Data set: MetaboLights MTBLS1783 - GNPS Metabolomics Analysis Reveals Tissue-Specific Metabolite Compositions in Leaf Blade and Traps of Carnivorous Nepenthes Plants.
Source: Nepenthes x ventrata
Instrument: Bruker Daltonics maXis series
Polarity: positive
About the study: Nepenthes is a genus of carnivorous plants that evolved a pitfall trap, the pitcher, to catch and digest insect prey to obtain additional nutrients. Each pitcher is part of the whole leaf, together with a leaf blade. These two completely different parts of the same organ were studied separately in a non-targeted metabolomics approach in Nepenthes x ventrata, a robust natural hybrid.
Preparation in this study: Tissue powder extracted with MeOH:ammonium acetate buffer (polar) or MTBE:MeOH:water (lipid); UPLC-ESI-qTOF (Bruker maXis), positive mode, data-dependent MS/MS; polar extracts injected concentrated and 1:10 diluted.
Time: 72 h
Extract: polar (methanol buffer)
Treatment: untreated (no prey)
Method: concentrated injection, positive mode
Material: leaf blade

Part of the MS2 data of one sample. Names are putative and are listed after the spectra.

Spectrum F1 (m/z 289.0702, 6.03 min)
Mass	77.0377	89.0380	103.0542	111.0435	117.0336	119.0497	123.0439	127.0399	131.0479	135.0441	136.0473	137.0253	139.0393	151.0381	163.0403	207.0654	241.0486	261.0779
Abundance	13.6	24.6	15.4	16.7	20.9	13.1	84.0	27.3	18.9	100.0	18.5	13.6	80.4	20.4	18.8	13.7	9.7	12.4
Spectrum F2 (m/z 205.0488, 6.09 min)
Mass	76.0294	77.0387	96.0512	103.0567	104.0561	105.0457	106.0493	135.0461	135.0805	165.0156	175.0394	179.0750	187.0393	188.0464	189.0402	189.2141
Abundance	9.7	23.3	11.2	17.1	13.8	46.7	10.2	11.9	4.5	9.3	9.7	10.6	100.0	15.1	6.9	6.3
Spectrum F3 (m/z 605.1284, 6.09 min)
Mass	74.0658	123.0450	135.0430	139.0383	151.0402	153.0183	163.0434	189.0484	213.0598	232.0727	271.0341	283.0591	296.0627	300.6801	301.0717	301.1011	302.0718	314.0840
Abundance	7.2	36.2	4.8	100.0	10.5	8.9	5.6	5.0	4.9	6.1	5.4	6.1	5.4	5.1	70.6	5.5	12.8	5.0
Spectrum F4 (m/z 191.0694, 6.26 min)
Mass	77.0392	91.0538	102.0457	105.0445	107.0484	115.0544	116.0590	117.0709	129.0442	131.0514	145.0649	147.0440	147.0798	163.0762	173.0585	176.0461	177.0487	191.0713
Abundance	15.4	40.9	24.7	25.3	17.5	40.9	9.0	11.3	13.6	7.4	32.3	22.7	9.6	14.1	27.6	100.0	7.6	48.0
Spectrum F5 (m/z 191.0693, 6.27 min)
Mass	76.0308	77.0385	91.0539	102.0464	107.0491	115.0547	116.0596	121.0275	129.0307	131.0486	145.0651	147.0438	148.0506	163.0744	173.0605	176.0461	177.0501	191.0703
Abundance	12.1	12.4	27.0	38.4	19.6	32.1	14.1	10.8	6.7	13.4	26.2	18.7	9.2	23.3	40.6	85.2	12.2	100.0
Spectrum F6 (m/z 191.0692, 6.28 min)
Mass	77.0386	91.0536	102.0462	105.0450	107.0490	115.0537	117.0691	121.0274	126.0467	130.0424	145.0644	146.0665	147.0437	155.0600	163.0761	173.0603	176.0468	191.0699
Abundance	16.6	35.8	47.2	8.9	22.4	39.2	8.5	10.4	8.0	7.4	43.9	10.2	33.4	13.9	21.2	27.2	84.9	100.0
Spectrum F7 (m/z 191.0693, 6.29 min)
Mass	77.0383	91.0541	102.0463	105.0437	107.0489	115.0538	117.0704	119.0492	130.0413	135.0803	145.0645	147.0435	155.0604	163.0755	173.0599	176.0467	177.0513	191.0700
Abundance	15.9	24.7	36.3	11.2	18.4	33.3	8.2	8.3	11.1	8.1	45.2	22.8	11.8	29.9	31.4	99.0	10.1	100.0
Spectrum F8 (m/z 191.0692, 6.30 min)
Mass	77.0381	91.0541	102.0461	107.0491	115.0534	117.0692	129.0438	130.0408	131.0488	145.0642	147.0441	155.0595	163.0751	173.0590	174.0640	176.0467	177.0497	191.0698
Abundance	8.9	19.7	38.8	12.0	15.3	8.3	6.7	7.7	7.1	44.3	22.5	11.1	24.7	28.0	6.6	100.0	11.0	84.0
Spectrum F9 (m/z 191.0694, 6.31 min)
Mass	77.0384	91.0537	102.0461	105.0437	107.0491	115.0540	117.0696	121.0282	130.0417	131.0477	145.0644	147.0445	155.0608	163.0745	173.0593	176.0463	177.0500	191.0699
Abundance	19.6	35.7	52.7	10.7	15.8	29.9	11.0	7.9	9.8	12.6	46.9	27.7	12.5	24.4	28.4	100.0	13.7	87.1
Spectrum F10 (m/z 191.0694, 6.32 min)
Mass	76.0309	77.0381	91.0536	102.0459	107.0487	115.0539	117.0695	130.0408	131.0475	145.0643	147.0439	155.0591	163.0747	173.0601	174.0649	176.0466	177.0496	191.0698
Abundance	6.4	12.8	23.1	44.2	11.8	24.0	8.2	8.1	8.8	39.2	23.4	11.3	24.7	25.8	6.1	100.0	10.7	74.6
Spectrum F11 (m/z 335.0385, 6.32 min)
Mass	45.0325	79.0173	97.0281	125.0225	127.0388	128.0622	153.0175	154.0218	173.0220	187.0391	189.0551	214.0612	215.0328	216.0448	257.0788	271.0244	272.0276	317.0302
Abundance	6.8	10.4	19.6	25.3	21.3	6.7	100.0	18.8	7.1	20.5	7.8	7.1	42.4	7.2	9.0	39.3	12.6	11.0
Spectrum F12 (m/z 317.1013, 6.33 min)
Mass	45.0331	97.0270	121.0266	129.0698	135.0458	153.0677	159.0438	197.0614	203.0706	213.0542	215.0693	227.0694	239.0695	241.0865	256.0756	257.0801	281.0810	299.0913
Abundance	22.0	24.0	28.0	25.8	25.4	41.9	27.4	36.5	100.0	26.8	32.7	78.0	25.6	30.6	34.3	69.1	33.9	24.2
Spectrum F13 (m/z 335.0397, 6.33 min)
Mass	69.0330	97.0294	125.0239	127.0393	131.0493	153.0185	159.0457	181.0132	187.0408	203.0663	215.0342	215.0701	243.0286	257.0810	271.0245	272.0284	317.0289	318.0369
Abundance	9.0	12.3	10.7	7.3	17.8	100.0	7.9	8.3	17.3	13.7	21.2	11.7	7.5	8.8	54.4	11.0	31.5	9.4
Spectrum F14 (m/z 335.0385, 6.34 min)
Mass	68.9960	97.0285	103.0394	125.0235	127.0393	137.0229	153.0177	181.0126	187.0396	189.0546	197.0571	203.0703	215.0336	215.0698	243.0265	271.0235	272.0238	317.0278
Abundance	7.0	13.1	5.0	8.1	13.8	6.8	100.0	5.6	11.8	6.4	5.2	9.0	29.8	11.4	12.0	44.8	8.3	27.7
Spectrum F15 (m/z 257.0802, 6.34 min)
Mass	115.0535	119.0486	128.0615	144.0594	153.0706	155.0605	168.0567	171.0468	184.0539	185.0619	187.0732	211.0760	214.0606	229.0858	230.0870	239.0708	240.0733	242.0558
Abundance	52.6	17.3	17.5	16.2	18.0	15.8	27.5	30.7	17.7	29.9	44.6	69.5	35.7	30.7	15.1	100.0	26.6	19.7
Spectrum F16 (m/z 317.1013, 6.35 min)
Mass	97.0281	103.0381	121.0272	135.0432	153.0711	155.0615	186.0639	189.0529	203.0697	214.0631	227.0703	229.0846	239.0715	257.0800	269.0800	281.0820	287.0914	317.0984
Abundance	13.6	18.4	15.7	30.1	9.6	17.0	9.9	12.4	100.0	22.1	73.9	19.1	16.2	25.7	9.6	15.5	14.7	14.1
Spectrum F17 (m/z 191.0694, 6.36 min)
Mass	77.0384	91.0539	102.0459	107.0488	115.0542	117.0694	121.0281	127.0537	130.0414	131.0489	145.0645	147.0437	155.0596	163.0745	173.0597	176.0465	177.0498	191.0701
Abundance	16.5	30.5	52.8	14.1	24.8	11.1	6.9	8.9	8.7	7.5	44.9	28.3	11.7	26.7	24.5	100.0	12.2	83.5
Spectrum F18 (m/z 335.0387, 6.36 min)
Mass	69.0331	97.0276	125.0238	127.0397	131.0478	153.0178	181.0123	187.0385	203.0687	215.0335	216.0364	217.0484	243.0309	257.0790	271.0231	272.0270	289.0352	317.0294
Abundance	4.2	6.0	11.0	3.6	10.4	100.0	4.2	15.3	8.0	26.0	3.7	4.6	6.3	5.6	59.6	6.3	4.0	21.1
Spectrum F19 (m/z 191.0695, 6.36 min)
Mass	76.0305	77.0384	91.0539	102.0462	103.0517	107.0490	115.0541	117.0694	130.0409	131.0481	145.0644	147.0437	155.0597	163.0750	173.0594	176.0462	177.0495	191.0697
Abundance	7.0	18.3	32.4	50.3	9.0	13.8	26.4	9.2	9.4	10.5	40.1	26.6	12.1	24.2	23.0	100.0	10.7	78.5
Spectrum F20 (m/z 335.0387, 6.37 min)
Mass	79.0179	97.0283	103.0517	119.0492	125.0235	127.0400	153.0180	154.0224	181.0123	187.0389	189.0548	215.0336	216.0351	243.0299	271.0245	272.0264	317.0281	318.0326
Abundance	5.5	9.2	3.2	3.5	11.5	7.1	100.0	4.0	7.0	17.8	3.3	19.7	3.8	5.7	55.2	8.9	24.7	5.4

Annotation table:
F1 (289.0702): C15H13O6+; most likely C15H12O6 as [M+H]+. No structure assigned. Estimated probability 0.95.
Peak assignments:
241.0486 C14H9O4+ loss of CH4O2
207.0654 C11H11O4+ loss of C4H2O2
151.0381 C8H7O3+
139.0393 C7H7O3+
135.0441 C8H7O2+
123.0439 C7H7O2+
119.0497 C8H7O+
117.0336 C8H5O+
111.0435 C6H7O2+
103.0542 C8H7+
89.0380 C7H5+
77.0377 C6H5+
Candidates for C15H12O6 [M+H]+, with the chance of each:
0.13 O=C1Cc2c(O)cc(O)cc2OC1c1ccc(O)c(O)c1
0.06 2-(3,4-dihydroxyphenyl)-4H-chromene-4,5,7-triol, Oc1cc(O)c2c(c1)OC(c1ccc(O)c(O)c1)=CC2O
0.03 4-(5,7-dihydroxy-2H-chromen-3-yl)benzene-1,2,3-triol, Oc1cc(O)c2c(c1)OCC(c1ccc(O)c(O)c1O)=C2
0.78 not listed
F2 (205.0488): C11H9O4+; most likely C11H8O4 as [M+H]+. No structure assigned.
Peak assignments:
188.0464 C11H8O3+•
187.0393 C11H7O3+ loss of H2O
175.0394 C10H7O3+ loss of CH2O
77.0387 C6H5+
F3 (605.1284): C31H25O13+; most likely C31H24O13 as [M+H]+. No structure assigned. Class: Flavonoids. Estimated probability 0.92.
Peak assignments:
301.1011 C24H13+
301.0717 C16H13O6+
283.0591 C16H11O5+
153.0183 C7H5O4+
139.0383 C7H7O3+
135.0430 C8H7O2+
F4 (191.0694): C11H11O3+; most likely C11H10O3 as [M+H]+. No structure assigned.
Peak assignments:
191.0713 C11H11O3+ (precursor)
176.0461 C10H8O3+•
173.0585 C11H9O2+ loss of H2O
147.0798 C10H11O+ loss of CO2
147.0440 C9H7O2+ loss of C2H4O
145.0649 C10H9O+ loss of CH2O2
115.0544 C9H7+ loss of C2H4O3
107.0484 C7H7O+ loss of C4H4O2
102.0457 C8H6+•
91.0538 C7H7+
77.0392 C6H5+
F5 (191.0693): C11H11O3+; most likely C11H10O3 as [M+H]+. No structure assigned.
Peak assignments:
191.0703 C11H11O3+ (precursor)
176.0461 C10H8O3+•
163.0744 C10H11O2+ loss of CO
147.0438 C9H7O2+ loss of C2H4O
145.0651 C10H9O+ loss of CH2O2
131.0486 C9H7O+ loss of C2H4O2
121.0275 C7H5O2+ loss of C4H6O
115.0547 C9H7+ loss of C2H4O3
107.0491 C7H7O+ loss of C4H4O2
102.0464 C8H6+•
91.0539 C7H7+
77.0385 C6H5+
76.0308 C6H4+•
F6 (191.0692): Ion formula C11H11O3+; adduct and structure open.
Peak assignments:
191.0699 C11H11O3+ (precursor)
176.0468 C10H8O3+•
173.0603 C11H9O2+ loss of H2O
147.0437 C9H7O2+ loss of C2H4O
145.0644 C10H9O+ loss of CH2O2
121.0274 C7H5O2+ loss of C4H6O
117.0691 C9H9+ loss of C2H2O3
115.0537 C9H7+ loss of C2H4O3
107.0490 C7H7O+ loss of C4H4O2
102.0462 C8H6+•
91.0536 C7H7+
77.0386 C6H5+
F7 (191.0693): Ion formula C11H11O3+; adduct and structure open. Estimated probability 1.00.
Peak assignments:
191.0700 C11H11O3+ (precursor)
176.0467 C10H8O3+•
173.0599 C11H9O2+ loss of H2O
163.0755 C10H11O2+ loss of CO
147.0435 C9H7O2+ loss of C2H4O
145.0645 C10H9O+ loss of CH2O2
135.0803 C9H11O+ loss of C2O2
130.0413 C9H6O+•
119.0492 C8H7O+ loss of C3H4O2
117.0704 C9H9+ loss of C2H2O3
115.0538 C9H7+ loss of C2H4O3
107.0489 C7H7O+ loss of C4H4O2
102.0463 C8H6+•
91.0541 C7H7+
77.0383 C6H5+
F8 (191.0692): Ion formula C11H11O3+; adduct and structure open.
Peak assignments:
191.0698 C11H11O3+ (precursor)
176.0467 C10H8O3+•
173.0590 C11H9O2+ loss of H2O
163.0751 C10H11O2+ loss of CO
147.0441 C9H7O2+ loss of C2H4O
145.0642 C10H9O+ loss of CH2O2
131.0488 C9H7O+ loss of C2H4O2
117.0692 C9H9+ loss of C2H2O3
115.0534 C9H7+ loss of C2H4O3
107.0491 C7H7O+ loss of C4H4O2
102.0461 C8H6+•
91.0541 C7H7+
77.0381 C6H5+
F9 (191.0694): Ion formula C11H11O3+; adduct and structure open. Estimated probability 1.00.
Peak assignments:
191.0699 C11H11O3+ (precursor)
176.0463 C10H8O3+•
173.0593 C11H9O2+ loss of H2O
163.0745 C10H11O2+ loss of CO
147.0445 C9H7O2+ loss of C2H4O
145.0644 C10H9O+ loss of CH2O2
121.0282 C7H5O2+ loss of C4H6O
117.0696 C9H9+ loss of C2H2O3
115.0540 C9H7+ loss of C2H4O3
107.0491 C7H7O+ loss of C4H4O2
102.0461 C8H6+•
91.0537 C7H7+
77.0384 C6H5+
F10 (191.0694): Ion formula C11H11O3+; adduct and structure open.
Peak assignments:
191.0698 C11H11O3+ (precursor)
176.0466 C10H8O3+•
173.0601 C11H9O2+ loss of H2O
163.0747 C10H11O2+ loss of CO
147.0439 C9H7O2+ loss of C2H4O
145.0643 C10H9O+ loss of CH2O2
117.0695 C9H9+ loss of C2H2O3
115.0539 C9H7+ loss of C2H4O3
107.0487 C7H7O+ loss of C4H4O2
102.0459 C8H6+•
91.0536 C7H7+
77.0381 C6H5+
F11 (335.0385): C15H11O9+; most likely C15H10O9 as [M+H]+. No structure assigned. Estimated probability 0.94.
Peak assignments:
317.0302 C15H9O8+ loss of H2O
215.0328 C12H7O4+
189.0551 C11H9O3+
187.0391 C11H7O3+
153.0175 C7H5O4+
125.0225 C6H5O3+
97.0281 C5H5O2+
79.0173 C5H3O+
F12 (317.1013): Ion formula C17H17O6+; adduct and structure open.
Peak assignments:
299.0913 C17H15O5+ loss of H2O
281.0810 C17H13O4+ loss of 2 H2O
257.0801 C15H13O4+ loss of C2H4O2
241.0865 C15H13O3+ loss of C2H4O3
239.0695 C15H11O3+ loss of C2H6O3
227.0694 C14H11O3+ loss of C3H6O3
215.0693 C13H11O3+
213.0542 C13H9O3+
203.0706 C12H11O3+
159.0438 C10H7O2+
129.0698 C10H9+
45.0331 C2H5O+
F13 (335.0397): C15H11O9+; most likely C15H10O9 as [M+H]+. No structure assigned. Estimated probability 0.95.
Peak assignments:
317.0289 C15H9O8+ loss of H2O
243.0286 C13H7O5+ loss of C2H4O4
215.0342 C12H7O4+
181.0132 C8H5O5+
153.0185 C7H5O4+
131.0493 C9H7O+
125.0239 C6H5O3+
69.0330 C4H5O+
F14 (335.0385): Ion formula C15H11O9+; adduct and structure open. Estimated probability 1.00.
Peak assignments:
317.0278 C15H9O8+ loss of H2O
215.0336 C12H7O4+
203.0703 C12H11O3+
189.0546 C11H9O3+
187.0396 C11H7O3+
181.0126 C8H5O5+
153.0177 C7H5O4+
137.0229 C7H5O3+
125.0235 C6H5O3+
97.0285 C5H5O2+
F15 (257.0802): Ion formula C15H13O4+; adduct and structure open. Estimated probability 1.00.
Peak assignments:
242.0558 C14H10O4+•
239.0708 C15H11O3+ loss of H2O
229.0858 C14H13O3+ loss of CO
211.0760 C14H11O2+ loss of CH2O2
168.0567 C12H8O+•
153.0706 C12H9+
128.0615 C10H8+•
119.0486 C8H7O+
115.0535 C9H7+
F16 (317.1013): C17H17O6+; most likely C17H16O6 as [M+H]+. No structure assigned. Estimated probability 0.90.
Peak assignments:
317.0984 C17H17O6+ (precursor)
287.0914 C16H15O5+ loss of CH2O
269.0800 C16H13O4+ loss of CH4O2
257.0800 C15H13O4+ loss of C2H4O2
229.0846 C14H13O3+ loss of C3H4O3
227.0703 C14H11O3+ loss of C3H6O3
214.0631 C13H10O3+•
203.0697 C12H11O3+
135.0432 C8H7O2+
121.0272 C7H5O2+
103.0381 C4H7O3+
97.0281 C5H5O2+
F17 (191.0694): Ion formula C11H11O3+; adduct and structure open.
Peak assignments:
191.0701 C11H11O3+ (precursor)
176.0465 C10H8O3+•
173.0597 C11H9O2+ loss of H2O
163.0745 C10H11O2+ loss of CO
147.0437 C9H7O2+ loss of C2H4O
145.0645 C10H9O+ loss of CH2O2
131.0489 C9H7O+ loss of C2H4O2
127.0537 C10H7+ loss of CH2O2 + H2O
121.0281 C7H5O2+ loss of C4H6O
117.0694 C9H9+ loss of C2H2O3
115.0542 C9H7+ loss of C2H4O3
107.0488 C7H7O+ loss of C4H4O2
102.0459 C8H6+•
91.0539 C7H7+
77.0384 C6H5+
F18 (335.0387): C15H11O9+; most likely C15H10O9 as [M+H]+. No structure assigned. Estimated probability 0.98.
Peak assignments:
317.0294 C15H9O8+ loss of H2O
289.0352 C14H9O7+ loss of CH2O2
217.0484 C12H9O4+
215.0335 C12H7O4+
187.0385 C11H7O3+
181.0123 C8H5O5+
153.0178 C7H5O4+
125.0238 C6H5O3+
97.0276 C5H5O2+
69.0331 C4H5O+
F19 (191.0695): Ion formula C11H11O3+; adduct and structure open.
Peak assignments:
191.0697 C11H11O3+ (precursor)
176.0462 C10H8O3+•
173.0594 C11H9O2+ loss of H2O
163.0750 C10H11O2+ loss of CO
147.0437 C9H7O2+ loss of C2H4O
145.0644 C10H9O+ loss of CH2O2
131.0481 C9H7O+ loss of C2H4O2
117.0694 C9H9+ loss of C2H2O3
115.0541 C9H7+ loss of C2H4O3
107.0490 C7H7O+ loss of C4H4O2
102.0462 C8H6+•
91.0539 C7H7+
77.0384 C6H5+
F20 (335.0387): C15H11O9+; most likely C15H10O9 as [M+H]+. No structure assigned. Estimated probability 0.98.
Peak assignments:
317.0281 C15H9O8+ loss of H2O
215.0336 C12H7O4+
187.0389 C11H7O3+
181.0123 C8H5O5+
153.0180 C7H5O4+
125.0235 C6H5O3+
97.0283 C5H5O2+
79.0179 C5H3O+
